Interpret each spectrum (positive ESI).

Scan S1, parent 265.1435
59.049 45 C3H7O+
93.070 61 C7H9+ (loss of C8H12O4)
99.044 28 C5H7O2+ (loss of C10H14O2)
105.070 20 C8H9+ (loss of C7H12O4)
107.085 31 C8H11+ (loss of C7H10O4)
109.065 22 C7H9O+ (loss of C8H12O3)
119.085 25 C9H11+ (loss of C6H10O4)
121.065 77 C8H9O+ (loss of C7H12O3)
121.101 22 C9H13+ (loss of C6H8O4)
127.075 48 C7H11O2+ (loss of C8H10O2)
131.085 24 C10H11+ (loss of C5H10O4)
135.080 30 C9H11O+ (loss of C6H10O3)
137.046 30
145.101 25 C11H13+ (loss of C4H8O4)
159.080 29 C11H11O+ (loss of C4H10O3)
159.117 21 C12H15+ (loss of C3H6O4)
161.096 19 C11H13O+ (loss of C4H8O3)
163.075 31 C10H11O2+ (loss of C5H10O2)
173.096 20 C12H13O+ (loss of C3H8O3)
173.132 21 C13H17+ (loss of C2H4O4)
191.106 20 C12H15O2+ (loss of C3H6O2)
205.086 31 C12H13O3+ (loss of C3H8O)
205.122 41 C13H17O2+ (loss of C2H4O2)
219.101 30 C13H15O3+ (loss of C2H6O)
219.138 39 C14H19O2+ (loss of CH2O2)
247.096 19
247.132 31 C15H19O3+ (loss of H2O)
265.143 100 precursor
Annotation: Composition C15H21O4+; not identified further. Estimated probability 1.00. RT 4.5 min.

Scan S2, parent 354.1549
102.054 28 C4H8NO2+
166.122 24 C10H16NO+ (loss of C7H8O6)
203.106 10 C13H15O2+ (loss of C4H9NO5)
231.101 13 C14H15O3+ (loss of C3H9NO4)
245.116 14 C15H17O3+ (loss of C2H7NO4)
273.111 26 C16H17O4+ (loss of CH7NO3)
276.122 18 C15H18NO4+ (loss of C2H6O3)
290.138 11 C16H20NO4+ (loss of CH2O2 + H2O)
291.121 22 C16H19O5+ (loss of CH5NO2)
294.133 17 C15H20NO5+ (loss of C2H4O2)
301.106 13 C17H17O5+ (loss of 2 H2O + NH3)
301.143 11
304.117 12 C16H18NO5+ (loss of CH6O2)
308.148 20 C16H22NO5+ (loss of CH2O2)
318.133 14 C17H20NO5+ (loss of 2 H2O)
318.241 12
319.116 47 C17H19O6+ (loss of H2O + NH3)
319.152 15
322.091 10
322.127 29 C16H20NO6+ (loss of CH4O)
336.107 18
336.143 51 C17H22NO6+ (loss of H2O)
336.179 13
336.216 13
336.252 42
337.127 40 C17H21O7+ (loss of NH3)
337.164 14
354.152 100 precursor
Annotation: Composition C17H24NO7+; not identified further. Estimated probability 0.91. RT 4.1 min.

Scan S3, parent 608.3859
87.044 12 C4H7O2+
89.060 100 C4H9O2+
117.091 1 C6H13O2+
131.070 7
133.086 82 C6H13O3+
175.096 4
177.112 28 C8H17O4+
221.138 6 C10H21O5+
265.164 4 C12H25O6+
283.174 2
309.190 3 C14H29O7+
327.201 1
353.216 2
371.227 1
397.244 1
503.306 1
547.331 2
591.358 37
608.384 14 precursor
Annotation: [M+NH4]+ of C26H54O14. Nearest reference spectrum HO-PEG13-OH, OCCOCCOCCOCCOCCOCCOCCOCCOCCOCCOCCOCCOCCO; the fit is partial, so an isomer is as likely. RT 4.2 min.

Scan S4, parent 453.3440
100.112 10 C6H14N+
111.044 1
128.070 1
135.080 1
137.060 1
139.086 1
182.154 3 C11H20NO+
209.165 15 C12H21N2O+
210.149 14 C12H20NO2+
226.191 4 C12H24N3O+
227.175 1 C12H23N2O2+
228.159 2 C12H22NO3+
262.107 1
315.122 1
326.280 5 C18H36N3O2+ (loss of C6H9NO2)
335.244 1
336.228 6 C18H30N3O3+ (loss of C6H15NO)
389.124 1
391.140 1
417.322 1 C24H41N4O2+ (loss of 2 H2O)
419.133 1
435.130 1
435.174 1
435.332 25 C24H43N4O3+ (loss of H2O)
436.125 1
436.161 1
437.144 1
453.343 100 precursor
Annotation: Composition C24H45N4O4+; not identified further. Class: Lactams. Estimated probability 1.00. RT 4.1 min.

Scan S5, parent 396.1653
165.091 10 C10H13O2+
269.117 9 C17H17O3+ (loss of C2H9NO5)
287.128 12 C17H19O4+ (loss of C2H7NO4)
297.112 10 C18H17O4+ (loss of CH9NO4)
304.119 10
315.123 29 C18H19O5+ (loss of CH7NO3)
318.098 10
318.134 13
332.116 9
332.152 12
333.133 29 C18H21O6+ (loss of CH5NO2)
336.145 16
343.118 20 C19H19O6+ (loss of 2 H2O + NH3)
343.154 12
346.129 11
350.125 12
350.161 12
360.147 13
361.128 50 C19H21O7+ (loss of H2O + NH3)
361.164 22
364.103 9
364.139 15 C18H22NO7+ (loss of CH4O)
378.120 16
378.156 42
378.192 9
379.139 50 C19H23O8+ (loss of NH3)
379.175 15
396.164 100 precursor
Annotation: Composition C19H26NO8+; not identified further. Estimated probability 1.00. RT 4.4 min.

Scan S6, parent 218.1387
69.070 1
71.049 5 C4H7O+ (loss of C6H13NO3)
95.085 12 C7H11+ (loss of C3H9NO4)
97.064 43 C6H9O+ (loss of C4H11NO3)
113.096 21 C7H13O+ (loss of C3H7NO3)
115.075 11 C6H11O2+ (loss of C4H9NO2)
137.096 1
143.070 5 C7H11O3+ (loss of C3H9NO)
155.106 100 C9H15O2+ (loss of CH5NO2)
201.112 8 C10H17O4+ (loss of NH3)
Annotation: Composition C10H20NO4+; not identified further. Estimated probability 1.00. RT 4.3 min.

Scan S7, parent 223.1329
79.054 8 C6H7+ (loss of C7H12O3)
81.069 8 C6H9+ (loss of C7H10O3)
91.054 8 C7H7+ (loss of C6H12O3)
93.070 11 C7H9+ (loss of C6H10O3)
97.064 10 C6H9O+ (loss of C7H10O2)
105.070 8 C8H9+ (loss of C5H10O3)
107.049 9 C7H7O+ (loss of C6H12O2)
107.085 14 C8H11+ (loss of C5H8O3)
109.064 28 C7H9O+ (loss of C6H10O2)
117.070 10 C9H9+ (loss of C4H10O3)
119.085 8 C9H11+ (loss of C4H8O3)
121.064 17 C8H9O+ (loss of C5H10O2)
121.101 9 C9H13+ (loss of C4H6O3)
123.080 8 C8H11O+ (loss of C5H8O2)
135.080 21 C9H11O+ (loss of C4H8O2)
135.117 13 C10H15+ (loss of C3H4O3)
145.101 9 C11H13+ (loss of C2H6O3)
149.059 100 C9H9O2+ (loss of C4H10O)
149.096 11 C10H13O+ (loss of C3H6O2)
159.117 12 C12H15+ (loss of CH2O2 + H2O)
163.075 26 C10H11O2+ (loss of C3H8O)
163.112 19 C11H15O+ (loss of C2H4O2)
177.091 14 C11H13O2+ (loss of C2H6O)
177.127 12 C12H17O+ (loss of CH2O2)
195.101 8 C11H15O3+ (loss of C2H4)
205.086 10
205.122 16 C13H17O2+ (loss of H2O)
223.133 29 precursor
Annotation: Composition C13H19O3+; not identified further. Possibly formed in the source. Estimated probability 1.00. RT 4.2 min.

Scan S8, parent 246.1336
55.018 5 C3H3O+ (loss of C8H17NO4)
69.070 3
79.054 8 C6H7+ (loss of C5H13NO5)
81.070 2
93.070 1
95.049 2
95.085 2
97.064 2
105.070 7 C8H9+ (loss of C3H11NO5)
107.049 5 C7H7O+ (loss of C4H13NO4)
107.085 2
109.065 4 C7H9O+ (loss of C4H11NO4)
115.039 4 C5H7O3+ (loss of C6H13NO2)
123.080 17 C8H11O+ (loss of C3H9NO4)
133.065 6 C9H9O+ (loss of C2H11NO4)
137.059 19 C8H9O2+ (loss of C3H11NO3)
140.143 26
151.075 59 C9H11O2+ (loss of C2H9NO3)
158.104 1
169.086 100 C9H13O3+ (loss of C2H7NO2)
179.070 20 C10H11O3+ (loss of CH9NO2)
186.091 1
197.081 53 C10H13O4+ (loss of CH7NO)
200.106 2
200.115 1
215.091 10 C10H15O5+ (loss of CH5N)
218.118 1
229.107 2
Annotation: Composition C11H20NO5+; not identified further. Estimated probability 1.00. RT 4.4 min.

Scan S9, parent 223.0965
55.018 5 C3H3O+ (loss of C9H12O3)
79.054 4 C6H7+ (loss of C6H8O4)
91.054 3
93.070 5 C7H9+ (loss of C5H6O4)
95.049 2
105.070 3
107.049 9 C7H7O+ (loss of C5H8O3)
107.085 5 C8H11+ (loss of C4H4O4)
109.065 2
115.039 2
117.070 6 C9H9+ (loss of C3H6O4)
121.028 3
121.065 20 C8H9O+ (loss of C4H6O3)
131.085 3
135.080 20 C9H11O+ (loss of C3H4O3)
145.065 4
149.060 100 C9H9O2+ (loss of C3H6O2)
149.096 4
159.080 2
163.075 22 C10H11O2+ (loss of C2H4O2)
163.112 2
177.091 4
177.139 2
181.086 5 C10H13O3+ (loss of C2H2O)
191.070 5 C11H11O3+ (loss of CH4O)
205.086 4 C12H13O3+ (loss of H2O)
205.122 2
223.095 25 precursor
Annotation: Composition C12H15O4+; not identified further. Estimated probability 1.00. RT 4.3 min.

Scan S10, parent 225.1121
83.049 20 C5H7O+ (loss of C7H10O3)
91.054 23 C7H7+ (loss of C5H10O4)
93.070 20 C7H9+ (loss of C5H8O4)
95.049 31 C6H7O+ (loss of C6H10O3)
105.070 34 C8H9+ (loss of C4H8O4)
107.085 17 C8H11+ (loss of C4H6O4)
109.065 27 C7H9O+ (loss of C5H8O3)
111.044 34 C6H7O2+ (loss of C6H10O2)
119.085 43 C9H11+ (loss of C3H6O4)
121.065 17 C8H9O+ (loss of C4H8O3)
123.044 20 C7H7O2+ (loss of C5H10O2)
123.080 24 C8H11O+ (loss of C4H6O3)
125.059 21 C7H9O2+ (loss of C5H8O2)
133.101 16 C10H13+ (loss of C2H4O4)
137.059 25 C8H9O2+ (loss of C4H8O2)
137.096 27 C9H13O+ (loss of C3H4O3)
147.080 55 C10H11O+ (loss of C2H6O3)
151.075 22 C9H11O2+ (loss of C3H6O2)
161.096 46 C11H13O+ (loss of CH2O2 + H2O)
165.054 22 C9H9O3+ (loss of C3H8O)
165.091 100 C10H13O2+ (loss of C2H4O2)
169.101 21
179.070 30 C10H11O3+ (loss of C2H6O)
179.106 47 C11H15O2+ (loss of CH2O2)
189.091 36 C12H13O2+ (loss of 2 H2O)
197.096 30
207.101 80 C12H15O3+ (loss of H2O)
225.112 65 precursor
Annotation: Composition C12H17O4+; not identified further. Estimated probability 1.00. RT 4.2 min.

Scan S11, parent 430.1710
215.106 12 C14H15O2+
261.112 14 C15H17O4+ (loss of C4H11NO6)
271.096 13 C16H15O4+ (loss of C3H13NO6)
285.112 14 C17H17O4+ (loss of C2H11NO6)
289.107 24 C16H17O5+ (loss of C3H11NO5)
299.091 12 C17H15O5+ (loss of C2H13NO5)
303.122 21 C17H19O5+ (loss of C2H9NO5)
307.118 19 C16H19O6+ (loss of C3H9NO4)
317.102 21 C17H17O6+ (loss of C2H11NO4)
321.133 21 C17H21O6+ (loss of C2H7NO4)
331.117 29 C18H19O6+ (loss of CH9NO4)
331.154 17
335.112 31 C17H19O7+ (loss of C2H9NO3)
349.128 54 C18H21O7+ (loss of CH7NO3)
349.164 14
353.123 19 C17H21O8+ (loss of C2H7NO2)
359.112 20 C19H19O7+ (loss of H9NO3)
359.149 18
363.107 23 C18H19O8+ (loss of CH9NO2)
367.138 52 C18H23O8+ (loss of CH5NO2)
377.123 61 C19H21O8+ (loss of 2 H2O + NH3)
377.159 36
381.117 18 C18H21O9+ (loss of CH7NO)
395.133 100 C19H23O9+ (loss of H2O + NH3)
395.169 39
412.179 14
413.144 49 C19H25O10+ (loss of NH3)
413.178 17
Annotation: Composition C19H28NO10+; not identified further. Estimated probability 1.00. RT 4.4 min.

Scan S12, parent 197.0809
55.018 46 C3H3O+ (loss of C7H10O3)
67.054 8 C5H7+ (loss of C5H6O4)
79.054 38 C6H7+ (loss of C4H6O4)
81.033 7 C5H5O+ (loss of C5H8O3)
81.070 24 C6H9+ (loss of C4H4O4)
91.054 12 C7H7+ (loss of C3H6O4)
93.070 8 C7H9+ (loss of C3H4O4)
95.049 17 C6H7O+ (loss of C4H6O3)
95.085 16 C7H11+ (loss of C3H2O4)
105.070 26 C8H9+ (loss of C2H4O4)
107.049 23 C7H7O+ (loss of C3H6O3)
107.085 5 C8H11+ (loss of C2H2O4)
109.065 42 C7H9O+ (loss of C3H4O3)
111.044 5
123.044 5 C7H7O2+ (loss of C3H6O2)
123.080 49 C8H11O+ (loss of C2H2O3)
133.065 22 C9H9O+ (loss of CH2O2 + H2O)
137.060 73 C8H9O2+ (loss of C2H4O2)
137.096 8
141.070 6
151.075 100 C9H11O2+ (loss of CH2O2)
154.078 5
169.086 32 C9H13O3+ (loss of CO)
169.101 9
179.070 21 C10H11O3+ (loss of H2O)
179.107 6
182.109 6
197.081 13 precursor
Annotation: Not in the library, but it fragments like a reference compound (CC(C(=O)O)=C1CCC2(C)CCC(=O)C(C)C2C1=O) offset by -68.0626 = -C5H8. Ion C10H13O4+, neutral C10H12O4. The scaffold is a hypothesis. Possibly an in-source product of S8. RT 4.4 min.

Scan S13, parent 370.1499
189.091 14 C12H13O2+ (loss of C5H11NO6)
201.091 14 C13H13O2+ (loss of C4H11NO6)
243.101 16 C15H15O3+ (loss of C2H9NO5)
245.117 17 C15H17O3+ (loss of C2H7NO5)
247.096 17 C14H15O4+ (loss of C3H9NO4)
261.112 22 C15H17O4+ (loss of C2H7NO4)
271.096 16 C16H15O4+ (loss of CH9NO4)
271.132 17
275.091 16 C15H15O5+ (loss of C2H9NO3)
289.107 44 C16H17O5+ (loss of CH7NO3)
289.143 30
292.118 22 C15H18NO5+ (loss of C2H6O3)
293.102 18 C15H17O6+ (loss of C2H7NO2)
307.117 49 C16H19O6+ (loss of CH5NO2)
307.154 18
310.128 17 C15H20NO6+ (loss of C2H4O2)
317.102 28 C17H17O6+ (loss of 2 H2O + NH3)
317.138 37
320.113 16 C16H18NO6+ (loss of CH6O2)
324.144 16 C16H22NO6+ (loss of CH2O2)
334.130 13
335.112 100 C17H19O7+ (loss of H2O + NH3)
335.149 60
338.123 26 C16H20NO7+ (loss of CH4O)
352.139 46 C17H22NO7+ (loss of H2O)
353.123 85 C17H21O8+ (loss of NH3)
353.159 52
370.148 70 precursor
Annotation: Composition C17H24NO8+; not identified further. Estimated probability 0.99. RT 4.2 min.

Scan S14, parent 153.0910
55.018 15 C3H3O+ (loss of C6H10O)
55.054 6 C4H7+ (loss of C5H6O2)
57.033 100 C3H5O+ (loss of C6H8O)
65.038 5 C5H5+ (loss of C4H8O2)
67.054 16 C5H7+ (loss of C4H6O2)
69.033 4
71.049 4
79.054 73 C6H7+ (loss of C3H6O2)
81.070 6 C6H9+ (loss of C3H4O2)
83.049 7 C5H7O+ (loss of C4H6O)
83.085 6 C6H11+ (loss of C3H2O2)
91.054 22 C7H7+ (loss of C2H6O2)
93.070 54 C7H9+ (loss of C2H4O2)
95.049 33 C6H7O+ (loss of C3H6O)
97.064 20 C6H9O+ (loss of C3H4O)
105.044 6
105.070 6 C8H9+ (loss of CH4O2)
107.049 20 C7H7O+ (loss of C2H6O)
107.085 51 C8H11+ (loss of CH2O2)
109.065 11 C7H9O+ (loss of C2H4O)
111.044 10 C6H7O2+ (loss of C3H6)
111.080 17 C7H11O+ (loss of C2H2O)
117.070 7 C9H9+ (loss of 2 H2O)
125.059 9 C7H9O2+ (loss of C2H4)
125.096 4 C8H13O+ (loss of CO)
135.044 5
135.080 43 C9H11O+ (loss of H2O)
153.091 74 precursor
Annotation: Composition C9H13O2+; not identified further. Estimated probability 1.00. RT 4.2 min.

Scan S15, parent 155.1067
55.018 6 C3H3O+ (loss of C6H12O)
55.054 10 C4H7+ (loss of C5H8O2)
67.054 33 C5H7+ (loss of C4H8O2)
69.070 9 C5H9+ (loss of C4H6O2)
71.049 13 C4H7O+ (loss of C5H8O)
72.937 5
79.054 10 C6H7+ (loss of C3H8O2)
81.033 9 C5H5O+ (loss of C4H10O)
81.070 17 C6H9+ (loss of C3H6O2)
85.065 6 C5H9O+ (loss of C4H6O)
91.054 5 C7H7+ (loss of C2H8O2)
93.070 5 C7H9+ (loss of C2H6O2)
95.049 28 C6H7O+ (loss of C3H8O)
95.085 36 C7H11+ (loss of C2H4O2)
97.065 100 C6H9O+ (loss of C3H6O)
109.065 30 C7H9O+ (loss of C2H6O)
109.101 6 C8H13+ (loss of CH2O2)
113.060 4
113.096 53 C7H13O+ (loss of C2H2O)
115.054 4
123.044 12
127.075 9 C7H11O2+ (loss of C2H4)
129.070 4
131.974 4
137.060 6
137.096 4
153.070 10
155.107 7 precursor
Annotation: Composition C9H15O2+; not identified further. Estimated probability 1.00. RT 4.3 min.

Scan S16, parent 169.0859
53.038 4
55.018 100 C3H3O+ (loss of C6H10O2)
55.054 3
67.054 10 C5H7+ (loss of C4H6O3)
69.070 3
79.054 60 C6H7+ (loss of C3H6O3)
81.033 7 C5H5O+ (loss of C4H8O2)
81.070 28 C6H9+ (loss of C3H4O3)
85.028 3
91.054 12 C7H7+ (loss of C2H6O3)
93.070 5 C7H9+ (loss of C2H4O3)
95.049 19 C6H7O+ (loss of C3H6O2)
95.085 21 C7H11+ (loss of C2H2O3)
105.070 26 C8H9+ (loss of CH2O2 + H2O)
107.049 19 C7H7O+ (loss of C2H6O2)
109.028 4 C6H5O2+ (loss of C3H8O)
109.065 72 C7H9O+ (loss of C2H4O2)
111.044 3
123.044 4 C7H7O2+ (loss of C2H6O)
123.080 37 C8H11O+ (loss of CH2O2)
127.075 7 C7H11O2+ (loss of C2H2O)
133.065 17 C9H9O+ (loss of 2 H2O)
137.060 7 C8H9O2+ (loss of CH4O)
141.070 7
151.075 30 C9H11O2+ (loss of H2O)
153.070 3
154.078 8
169.086 10 precursor
Annotation: Composition C9H13O3+; not identified further. Estimated probability 1.00. RT 4.4 min.

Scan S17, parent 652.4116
87.044 15 C4H7O2+
89.059 100 C4H9O2+
107.070 1
113.060 1
117.091 2 C6H13O2+
130.086 1
131.070 7 C6H11O3+
133.086 83 C6H13O3+
175.096 5 C8H15O4+
177.112 32 C8H17O4+
219.122 2
221.138 7 C10H21O5+
239.149 1
265.164 2
283.175 3
309.191 2
327.201 2
353.217 2 C16H33O8+
371.226 1
397.244 1
415.255 2
459.279 1
503.306 1
591.357 3
617.193 1
635.236 1
635.384 36
652.411 19 precursor
Annotation: Tentative: HO-PEG14-OH (C28H58O15, [M+NH4]+), OCCOCCOCCOCCOCCOCCOCCOCCOCCOCCOCCOCCOCCOCCO, or a close isomer. RT 4.3 min.

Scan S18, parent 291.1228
122.060 43
135.044 67 C8H7O2+ (loss of C8H12O3)
143.085 46 C11H11+ (loss of C5H8O5)
145.101 58 C11H13+ (loss of C5H6O5)
157.101 60 C12H13+ (loss of C4H6O5)
159.080 47 C11H11O+ (loss of C5H8O4)
159.117 41 C12H15+ (loss of C4H4O5)
171.080 43 C12H11O+ (loss of C4H8O4)
171.117 55 C13H15+ (loss of C3H4O5)
173.096 52 C12H13O+ (loss of C4H6O4)
175.075 44 C11H11O2+ (loss of C5H8O3)
185.096 80 C13H13O+ (loss of C3H6O4)
189.091 58 C12H13O2+ (loss of C4H6O3)
199.075 41 C13H11O2+ (loss of C3H8O3)
199.111 58 C14H15O+ (loss of C2H4O4)
203.106 77 C13H15O2+ (loss of C3H4O3)
213.091 64 C14H13O2+ (loss of C2H6O3)
217.086 56 C13H13O3+ (loss of C3H6O2)
217.122 45 C14H17O2+ (loss of C2H2O3)
227.106 64 C15H15O2+ (loss of CH2O2 + H2O)
231.101 90 C14H15O3+ (loss of C2H4O2)
245.117 98 C15H17O3+ (loss of CH2O2)
246.112 56
249.112 46 C14H17O4+ (loss of C2H2O)
273.111 45 C16H17O4+ (loss of H2O)
273.124 62
274.107 48
291.120 100 precursor
Annotation: Composition C16H19O5+; not identified further. Estimated probability 1.00. RT 4.2 min.

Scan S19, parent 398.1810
215.106 15 C14H15O2+ (loss of C5H13NO6)
229.122 15 C15H17O2+ (loss of C4H11NO6)
257.117 12 C16H17O3+ (loss of C3H11NO5)
271.132 16 C17H19O3+ (loss of C2H9NO5)
289.107 13 C16H17O5+ (loss of C3H11NO3)
289.143 14 C17H21O4+ (loss of C2H7NO4)
299.128 32 C18H19O4+ (loss of CH9NO4)
303.123 20 C17H19O5+ (loss of C2H9NO3)
317.102 20 C17H17O6+ (loss of C2H11NO2)
317.138 40 C18H21O5+ (loss of CH7NO3)
320.114 13
327.123 14 C19H19O5+ (loss of H9NO3)
334.131 12
335.112 27 C17H19O7+ (loss of C2H9NO)
335.149 38 C18H23O6+ (loss of CH5NO2)
345.096 13
345.133 51 C19H21O6+ (loss of 2 H2O + NH3)
348.109 12
352.140 16
363.107 47
363.144 100 C19H23O7+ (loss of H2O + NH3)
363.180 12
366.119 16
380.134 37
380.169 21 C19H26NO7+ (loss of H2O)
381.118 41
381.154 65 C19H25O8+ (loss of NH3)
398.178 48 precursor
Annotation: Composition C19H28NO8+; not identified further. Estimated probability 1.00. RT 4.3 min.

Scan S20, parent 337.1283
81.070 59 C6H9+
93.070 54 C7H9+
95.085 53 C7H11+
107.085 77 C8H11+
121.064 59 C8H9O+
143.016 51
147.080 58 C10H11O+ (loss of C7H10O6)
159.080 57 C11H11O+ (loss of C6H10O6)
161.096 49 C11H13O+ (loss of C6H8O6)
163.075 71 C10H11O2+ (loss of C7H10O5)
173.096 53 C12H13O+ (loss of C5H8O6)
173.132 83 C13H17+ (loss of C4H4O7)
185.096 68 C13H13O+ (loss of C4H8O6)
187.112 56 C13H15O+ (loss of C4H6O6)
189.091 65 C12H13O2+ (loss of C5H8O5)
203.106 75 C13H15O2+ (loss of C4H6O5)
213.091 54 C14H13O2+ (loss of C3H8O5)
217.086 75 C13H13O3+ (loss of C4H8O4)
227.107 54 C15H15O2+ (loss of C2H6O5)
229.122 50 C15H17O2+ (loss of C2H4O5)
231.101 96 C14H15O3+ (loss of C3H6O4)
245.117 85 C15H17O3+ (loss of C2H4O4)
259.096 76 C15H15O4+ (loss of C2H6O3)
273.112 100 C16H17O4+ (loss of CH2O2 + H2O)
277.107 68 C15H17O5+ (loss of C2H4O2)
291.122 98 C16H19O5+ (loss of CH2O2)
319.117 85 C17H19O6+ (loss of H2O)
319.132 51
Annotation: Likely formula C17H20O7 ([M+H]+, ion C17H21O7+). Estimated probability 0.77. RT 4.3 min.

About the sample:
Acquired on: Orbitrap Fusion Lumos
Preparation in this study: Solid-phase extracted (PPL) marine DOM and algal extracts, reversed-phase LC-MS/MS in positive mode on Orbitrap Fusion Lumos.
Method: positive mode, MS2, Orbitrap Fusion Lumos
Material: algal extract mixed with marine dissolved organic matter
Project: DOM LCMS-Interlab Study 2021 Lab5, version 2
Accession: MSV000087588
